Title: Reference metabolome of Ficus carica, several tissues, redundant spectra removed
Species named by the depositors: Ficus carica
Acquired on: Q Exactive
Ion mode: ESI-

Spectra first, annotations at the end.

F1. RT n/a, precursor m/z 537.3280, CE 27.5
# up to 10%
55.0187,55.9227,57.0345 [C3H5O-],61.9882,72.9930,83.0138 [C4H3O2-],85.0294 [C4H5O2-],87.0089,87.0451,89.0245 [C3H5O3-],95.0137,97.0291,99.0086,99.0451 [C5H7O2-],113.0245 [C5H5O3-],119.0349,123.0452,125.0244 [C6H5O3-],153.0559,159.0303,161.0449,191.0553,301.2386,310.3730,315.0883,349.1869,357.2639,375.2754 [C20H39O6- (loss of C6H10O5)],411.2806,463.2924 [C23H43O9- (loss of C3H6O2)],519.3164
# 10 to 30%
59.0138 [C2H3O2-],71.0138 [C3H3O2-],101.0244 [C4H5O3-]
# 30 to 70%
73.0294 [C3H5O2-]
# over 70%
537.3275 [C26H49O11- precursor]
F2. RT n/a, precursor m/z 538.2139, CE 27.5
# up to 10%
57.0344,72.9929 [C2HO3-],75.0085,83.0139,85.0296 [C4H5O2-],87.0087,89.0244 [C3H5O3-],95.0139,113.0244 [C5H5O3-],125.0245 [C6H5O3-],134.0373,135.0449,137.0242,161.0454,177.0190,178.0263,179.0346,191.0566,193.0507,194.0543,335.2067,357.2634,358.2686,371.2086 [C19H31O7- (loss of C3H5NO7)],375.2746,376.2775,389.2171,431.2315,479.2495
# 10 to 30%
71.0138 [C3H3O2-],73.0294 [C3H5O2-],101.0244 [C4H5O3-],227.0714 [C14H11O3-],497.2615
# 30 to 70%
59.0138 [C2H3O2-]
# over 70%
61.9883
F3. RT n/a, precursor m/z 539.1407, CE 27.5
# up to 10%
61.9882,71.0138 [C3H3O2-],72.9929,73.0296,75.0089,85.0294,89.0244,99.0452,101.0243 [C4H5O3-],113.0244,123.0450,125.0241,146.0372,161.0244,175.0357,177.0187,179.0351,189.0193,190.0588,203.0347,218.0219,234.0488,376.2809,395.0970,437.1091,453.2338,495.1844,495.2467,539.1354 [C24H27O14- precursor]
# 10 to 30%
57.0345 [C3H5O-],59.0138 [C2H3O2-],135.0453 [C8H7O2-],173.0243
# 30 to 70%
174.0321 [C10H6O3-•],189.0556 [C11H9O3-]
# over 70%
233.0453 [C12H9O5-]
F4. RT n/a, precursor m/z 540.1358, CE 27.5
# up to 10%
57.0345,59.0138 [C2H3O2-],71.0138,101.0243,130.0421,206.0218,230.0904
# 10 to 30%
174.0321 [C10H6O3-•]
# 30 to 70%
61.9883
# over 70%
229.0869 [C14H13O3-]
F5. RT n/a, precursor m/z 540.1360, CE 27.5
# up to 10%
57.0343,60.0170,71.0138 [C3H3O2-],73.0294,83.0138,85.0294,89.0247,99.0451,101.0245 [C4H5O3-],113.0245 [C5H5O3-],161.0243,161.0453,174.0319,201.0918,214.0638,230.0904,479.2610,480.2675,481.2806,497.2792,499.2916
# 30 to 70%
59.0138 [C2H3O2-],61.9883
# over 70%
229.0868 [C14H13O3-]
F6. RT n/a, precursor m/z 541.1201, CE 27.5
# up to 10%
59.0139 [C2H3O2-],72.9931,75.0088 [C2H3O3-],83.0139,85.0295,89.0243,99.0087,101.0248,130.0421,133.0294 [C8H5O2-],135.0300 [C4H7O5-],135.0449,159.0451 [C10H7O2-],161.0608,176.0278,187.0400 [C11H7O3-],199.0405 [C12H7O3-],203.0717,213.0549,217.0506 [C12H9O4-],231.0307 [C12H7O5-],245.0461,255.0657,262.0456,424.0934,481.0957
# 10 to 30%
71.0139 [C3H3O2-],87.0088 [C3H3O3-],231.0661 [C13H11O4-],541.1191 [C23H25O15- precursor]
# 30 to 70%
115.0038 [C4H3O4-],173.0607 [C11H9O2-],261.0405 [C13H9O6-],423.0937 [C19H19O11- (loss of C4H6O4)]
# over 70%
174.0170 [C6H6O6-•],175.0248 [C6H7O6-]
F7. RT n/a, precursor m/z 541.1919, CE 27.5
# up to 10%
59.0138,71.0138,82.9543,87.0451,101.0244,109.0296,134.0375,136.0487,137.0244 [C7H5O3-],137.0972,155.1078 [C9H15O2-],179.0353,179.1081,199.0975 [C10H15O4-],241.1080,283.1185 [C14H19O6-],343.1396 [C16H23O8- (loss of C9H10O5)]
# 10 to 30%
541.1921 [C25H33O13- precursor]
# over 70%
135.0452 [C8H7O2-]
F8. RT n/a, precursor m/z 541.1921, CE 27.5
# up to 10%
61.9882,71.0138 [C3H3O2-],73.0294,85.0294 [C4H5O2-],87.0450 [C4H7O2-],89.0243,101.0242 [C4H5O3-],107.0501,109.0295,113.0240 [C5H5O3-],125.0244 [C6H5O3-],128.0356,134.0375,136.0480,137.0970,151.0397,179.1077,181.0870,198.0484,241.1078 [C12H17O5-],255.1239,283.1179,293.1030,397.2217
# 10 to 30%
57.0345 [C3H5O-],59.0138 [C2H3O2-],99.0450 [C5H7O2-],155.1077 [C9H15O2-],199.0973 [C10H15O4-],343.1392
# 30 to 70%
123.0452 [C7H7O2-],135.0452 [C8H7O2-],179.0349 [C9H7O4-]
# over 70%
72.9931 [C2HO3-],197.0454 [C9H9O5-],541.1925 [C25H33O13- precursor]
F9. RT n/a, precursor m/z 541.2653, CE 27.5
# up to 10%
95.0897,105.0872,399.8656
# 10 to 30%
61.9882,85.0294 [C4H5O2-],96.9602,101.0244 [C4H5O3-],113.0245 [C5H5O3-],455.2679
# 30 to 70%
71.0139 [C3H3O2-],73.0295 [C3H5O2-],293.2129 [C18H29O3-]
# over 70%
59.0138 [C2H3O2-],497.2763 [C26H41O9- (loss of CO2)]
F10. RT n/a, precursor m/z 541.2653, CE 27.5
# up to 10%
61.9883,69.0346,73.0295 [C3H5O2-],81.0347,83.0140,85.0295 [C4H5O2-],87.0089,89.0246 [C3H5O3-],99.0089,113.0245 [C5H5O3-],119.0351,135.0818,143.0345,161.0456 [C6H9O5-],162.0689,177.0927,345.2267,397.2229 [C21H33O7- (loss of C6H8O4)],407.1716,439.2306,481.2747,505.3161
# 10 to 30%
71.0138 [C3H3O2-],101.0244 [C4H5O3-],523.3271
# 30 to 70%
57.0345 [C3H5O-],99.0451 [C5H7O2-],125.0244 [C6H5O3-]
# over 70%
59.0138 [C2H3O2-]
F11. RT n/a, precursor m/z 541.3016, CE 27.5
# up to 10%
57.0345,58.0060,61.9883,72.9931,73.0295 [C3H5O2-],83.0139,83.0505,85.0295 [C4H5O2-],87.0089,95.0141,99.0089,99.0452,119.0350 [C4H7O4-],125.0247,131.0349,143.0350,149.0455,161.0453 [C6H9O5-],179.0560,230.0914,481.2784,499.2912
# 10 to 30%
71.0138 [C3H3O2-],89.0244 [C3H5O3-],101.0244 [C4H5O3-],113.0245 [C5H5O3-]
# over 70%
59.0138 [C2H3O2-]
F12. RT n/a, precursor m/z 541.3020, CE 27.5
# up to 10%
55.0190,57.0346,58.0060,61.9884,71.0503,72.9932,83.0139 [C4H3O2-],87.0088,95.0137,99.0089,119.0350 [C4H7O4-],125.0245,143.0350,161.0459,179.0564,195.1754,277.2535,321.2433 [C20H33O3-],455.3022,481.2812,499.2914 [C26H43O9- (loss of C2H2O)]
# 10 to 30%
71.0138 [C3H3O2-],73.0295 [C3H5O2-],85.0296 [C4H5O2-],89.0245 [C3H5O3-],101.0245 [C4H5O3-],113.0246 [C5H5O3-]
# over 70%
59.0138 [C2H3O2-],541.3020 [C28H45O10- precursor]
F13. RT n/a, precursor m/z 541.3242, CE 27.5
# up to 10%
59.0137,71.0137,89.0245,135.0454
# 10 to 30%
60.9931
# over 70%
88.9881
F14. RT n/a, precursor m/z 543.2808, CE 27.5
# up to 10%
55.0188,61.9884,73.0295 [C3H5O2-],83.0136,85.0296 [C4H5O2-],87.0087,89.0244 [C3H5O3-],97.0294 [C5H5O2-],113.0244 [C5H5O3-],119.0351,125.0975,141.0193,143.0348,161.0458 [C6H9O5-],163.1128,181.1238,199.1345,207.1026 [C12H15O3-],225.1133 [C12H17O4-],243.1234 [C12H19O5-],317.1596,357.2660,399.2369,441.2514,483.2960,501.3082
# 10 to 30%
69.0345 [C4H5O-],71.0138 [C3H3O2-],99.0088 [C4H3O3-],101.0243 [C4H5O3-],125.0244 [C6H5O3-],185.0090 [C7H5O6-],543.2775 [C27H43O11- precursor]
# 30 to 70%
57.0345 [C3H5O-],99.0452 [C5H7O2-]
# over 70%
59.0138 [C2H3O2-]
F15. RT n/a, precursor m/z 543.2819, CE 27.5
# up to 10%
57.0345 [C3H5O-],61.9883,71.0500 [C4H7O-],73.0296 [C3H5O2-],83.0138,85.0293 [C4H5O2-],89.0246 [C3H5O3-],95.0137,97.0294 [C5H5O2-],97.0658,109.0658,119.0345 [C4H7O4-],125.0240 [C6H5O3-],159.0455,161.0449,226.1158,244.1257,483.2929,501.3033
# 10 to 30%
69.0346 [C4H5O-],71.0138 [C3H3O2-],99.0453 [C5H7O2-],101.0246 [C4H5O3-],113.0247 [C5H5O3-],125.0975 [C8H13O-],163.1131 [C11H15O-],181.1236 [C11H17O2-],185.0093 [C7H5O6-],199.1340 [C11H19O3-]
# 30 to 70%
99.0089 [C4H3O3-],207.1027 [C12H15O3-],243.1238 [C12H19O5-],317.1609 [C15H25O7-]
# over 70%
59.0138 [C2H3O2-],225.1134 [C12H17O4-],543.2794 [C27H43O11- precursor]
F16. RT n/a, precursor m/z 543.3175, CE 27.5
# up to 10%
57.0344,61.9883,73.0294 [C3H5O2-],83.0139,85.0294 [C4H5O2-],87.0088,87.0451 [C4H7O2-],95.0139,99.0090,99.0453 [C5H7O2-],103.0401 [C4H7O3-],119.0349 [C4H7O4-],125.0245,131.0353 [C5H7O4-],143.0349 [C6H7O4-],149.0460,161.0456 [C6H9O5-],177.0184,179.0564 [C6H11O6-],321.0388,483.2967 [C26H43O8- (loss of C2H4O2)],501.3062
# 10 to 30%
71.0138 [C3H3O2-],89.0244 [C3H5O3-],101.0244 [C4H5O3-],113.0244 [C5H5O3-]
# over 70%
59.0138 [C2H3O2-]
F17. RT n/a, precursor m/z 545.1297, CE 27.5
# up to 10%
57.0345,59.0138 [C2H3O2-],71.0140 [C3H3O2-],91.0553 [C7H7-],101.0244,108.0217,109.0296 [C6H5O2-],115.0037,121.0295 [C7H5O2-],123.0453 [C7H7O2-],133.0294,145.0298 [C9H5O2-],147.0453 [C9H7O2-],149.0608 [C9H9O2-],161.0246 [C9H5O3-],251.0710,266.0572,277.0857,279.0657,293.0820 [C18H13O4-],294.0893,296.1010,306.0535,357.1212,383.0769 [C20H15O8- (loss of C6H10O5)]
# 10 to 30%
152.0116 [C7H4O4-•],159.0452 [C10H7O2-],167.0349 [C8H7O4-],173.0607 [C11H9O2-],179.0350 [C9H7O4-],280.0742 [C17H12O4-•],321.0764 [C19H13O5-],339.0874 [C19H15O6-],545.1304 [C26H25O13- precursor]
# 30 to 70%
135.0452 [C8H7O2-]
# over 70%
295.0973 [C18H15O4-]
F18. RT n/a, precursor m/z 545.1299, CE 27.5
# up to 10%
59.0138,71.0138,89.0397,105.0346 [C7H5O-],134.0378,136.0485,149.0245,164.0477,176.0115,178.0227,180.0382,223.0609,339.0719 [C15H15O9-],545.1292 [C26H25O13- precursor]
# 10 to 30%
133.0296 [C8H5O2-]
# 30 to 70%
135.0452 [C8H7O2-],179.0349 [C9H7O4-]
# over 70%
177.0192 [C9H5O4-]

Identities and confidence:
F1 (537.3280): Ion C26H49O11-, likely [M-H]- of C26H50O11; structure open. (p = 0.95)
F2 (538.2139): Precursor ion composition C22H36NO14-; no structure assigned.
F3 (539.1407): Ion C24H27O14-, likely [M-H]- of C24H28O14; structure open.
F4 (540.1358): Level 4: C23H26NO14-.
F5 (540.1360): Level 4: C23H26NO14-.
F6 (541.1201): Best ion formula, uncertain: C23H25O15-. (p = 0.78)
F7 (541.1919): Ion C25H33O13-, likely [M-H]- of C25H34O13; structure open. (p = 0.98)
F8 (541.1921): Ion C25H33O13-, likely [M-H]- of C25H34O13; structure open. (p = 0.98)
F9 (541.2653): Ion formula C27H41O11-; adduct and structure open.
F10 (541.2653): Ion C27H41O11-, likely [M-H]- of C27H42O11; structure open.
F11 (541.3016): Ion C28H45O10-, likely [M-H]- of C28H46O10; structure open.
F12 (541.3020): Ion formula C28H45O10-; adduct and structure open.
F13 (541.3242): Unassigned.
F14 (543.2808): Ion formula C27H43O11-; adduct and structure open.
F15 (543.2819): Ion formula C27H43O11-; adduct and structure open.
F16 (543.3175): Level 3: related to the [M+HCOO]- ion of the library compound, C=C1C(OC2OC(CO)C(O)C(O)C2O)CC2C(C)(C)C(O)CCC2(C)C1CCC(C)=CCO, with +CH2 (+14.0157 Da). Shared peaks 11, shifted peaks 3. Likely C27H46O8, observed as [M+HCOO]-. Reads as one more CH2 (methylated form or homolog). The scaffold is a hypothesis.
F17 (545.1297): Ion C26H25O13-, likely [M-H]- of C26H26O13; structure open.
F18 (545.1299): Ion C26H25O13-, likely [M-H]- of C26H26O13; structure open. Class: Coumarins and derivatives. (p = 0.99)
